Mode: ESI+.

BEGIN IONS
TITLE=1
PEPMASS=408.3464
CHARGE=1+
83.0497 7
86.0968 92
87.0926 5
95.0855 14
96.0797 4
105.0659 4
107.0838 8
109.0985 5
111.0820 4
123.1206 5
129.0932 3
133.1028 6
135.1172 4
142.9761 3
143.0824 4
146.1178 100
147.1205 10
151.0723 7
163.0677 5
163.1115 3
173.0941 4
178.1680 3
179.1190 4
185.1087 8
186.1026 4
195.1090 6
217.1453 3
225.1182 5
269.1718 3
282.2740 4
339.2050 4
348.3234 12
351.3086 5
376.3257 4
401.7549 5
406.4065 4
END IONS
C25H46NO3+; most likely C25H45NO3 as [M+H]+. No structure assigned. Elutes at 430 s.
Ranked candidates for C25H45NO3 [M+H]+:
  0.22 CCCCCC=CCC=CCCCCCCCC(=O)NC(CC(C)C)C(=O)OC
  0.78 other
Assigned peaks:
  348.3234 C23H42NO+ loss of C2H4O2
  146.1178 C7H16NO2+
  96.0797 C6H10N+
  95.0855 C7H11+
  86.0968 C5H12N+
  83.0497 C5H7O+

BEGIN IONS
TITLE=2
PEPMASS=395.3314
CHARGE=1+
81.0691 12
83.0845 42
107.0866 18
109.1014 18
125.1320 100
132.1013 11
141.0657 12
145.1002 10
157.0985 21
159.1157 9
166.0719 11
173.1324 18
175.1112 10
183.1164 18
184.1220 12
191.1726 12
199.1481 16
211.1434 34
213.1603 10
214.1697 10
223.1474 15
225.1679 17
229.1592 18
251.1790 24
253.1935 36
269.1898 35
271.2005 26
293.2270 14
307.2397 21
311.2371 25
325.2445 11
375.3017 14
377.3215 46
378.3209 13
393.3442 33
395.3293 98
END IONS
Ion formula C28H43O+; adduct and structure open. Elutes at 442 s.
Assigned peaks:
  395.3293 precursor
  377.3215 C28H41+ loss of H2O
  311.2371 C22H31O+ loss of C6H12
  307.2397 C23H31+ loss of C5H12O
  293.2270 C22H29+
  269.1898 C19H25O+
  253.1935 C19H25+
  251.1790 C19H23+
  229.1592 C16H21O+
  223.1474 C17H19+
  199.1481 C15H19+
  183.1164 C14H15+
  175.1112 C12H15O+
  173.1324 C13H17+
  159.1157 C12H15+
  145.1002 C11H13+
  125.1320 C9H17+
  109.1014 C8H13+
  83.0845 C6H11+
  81.0691 C6H9+

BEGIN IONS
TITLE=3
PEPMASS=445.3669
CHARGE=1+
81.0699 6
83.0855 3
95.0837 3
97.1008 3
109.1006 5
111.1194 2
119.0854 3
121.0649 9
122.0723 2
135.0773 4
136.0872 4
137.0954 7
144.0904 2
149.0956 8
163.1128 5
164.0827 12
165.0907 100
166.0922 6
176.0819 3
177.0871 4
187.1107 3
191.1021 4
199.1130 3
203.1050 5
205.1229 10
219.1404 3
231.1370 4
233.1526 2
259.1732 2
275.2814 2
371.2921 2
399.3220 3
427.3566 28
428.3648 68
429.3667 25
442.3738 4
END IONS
Ion formula C29H49O3+; adduct and structure open. Elutes at 445 s.
Assigned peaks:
  428.3648 C29H48O2+•
  427.3566 C29H47O2+ loss of H2O
  231.1370 C15H19O2+
  205.1229 C13H17O2+
  203.1050 C13H15O2+
  165.0907 C10H13O2+
  164.0827 C10H12O2+•
  149.0956 C10H13O+
  137.0954 C9H13O+
  121.0649 C8H9O+
  109.1006 C8H13+
  81.0699 C6H9+

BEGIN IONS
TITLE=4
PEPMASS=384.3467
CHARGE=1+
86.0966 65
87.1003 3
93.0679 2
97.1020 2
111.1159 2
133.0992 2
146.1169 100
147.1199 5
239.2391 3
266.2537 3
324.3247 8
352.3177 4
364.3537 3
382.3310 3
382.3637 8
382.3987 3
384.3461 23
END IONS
C23H46NO3+; most likely C23H45NO3 as [M+H]+. No structure assigned. Likely class: Carboxylic acids and derivatives. Elutes at 448 s.
Ranked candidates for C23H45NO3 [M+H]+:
  0.17 methyl (2S)-2-(hexadecanoylamino)-4-methylpentanoate, CCCCCCCCCCCCCCCC(=O)NC(CC(C)C)C(=O)OC
  0.83 other
Assigned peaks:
  384.3461 precursor
  324.3247 C21H42NO+ loss of C2H4O2
  146.1169 C7H16NO2+
  86.0966 C5H12N+

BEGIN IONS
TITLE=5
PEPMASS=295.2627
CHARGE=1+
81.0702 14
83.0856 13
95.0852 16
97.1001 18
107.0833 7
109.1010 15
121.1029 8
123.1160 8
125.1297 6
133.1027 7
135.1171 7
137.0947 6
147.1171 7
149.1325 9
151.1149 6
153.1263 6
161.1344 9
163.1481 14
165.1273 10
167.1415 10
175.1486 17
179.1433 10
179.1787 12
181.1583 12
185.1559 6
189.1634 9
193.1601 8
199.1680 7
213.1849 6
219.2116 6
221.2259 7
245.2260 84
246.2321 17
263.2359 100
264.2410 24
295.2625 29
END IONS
Ion formula C19H35O2+; adduct and structure open. Likely class: Fatty Acyls. Elutes at 454 s.
Assigned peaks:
  295.2625 precursor
  263.2359 C18H31O+ loss of CH4O
  245.2260 C18H29+ loss of CH6O2
  221.2259 C16H29+ loss of C3H6O2
  219.2116 C16H27+ loss of C3H8O2
  213.1849 C13H25O2+ loss of C6H10
  199.1680 C12H23O2+ loss of C7H12
  181.1583 C12H21O+
  179.1787 C13H23+
  179.1433 C12H19O+
  167.1415 C11H19O+
  165.1273 C11H17O+
  163.1481 C12H19+
  153.1263 C10H17O+
  149.1325 C11H17+
  147.1171 C11H15+
  137.0947 C9H13O+
  135.1171 C10H15+
  123.1160 C9H15+
  109.1010 C8H13+
  97.1001 C7H13+
  95.0852 C7H11+
  83.0856 C6H11+
  81.0702 C6H9+

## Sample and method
Organism: Homo sapiens
Mass spectrometer: maXis
Clinical group: healthy
Material: feces
Extract: methanol-water (1:1)
Method: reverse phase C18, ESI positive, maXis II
Title: twin study
Tags: fecal, NAFLD, twins
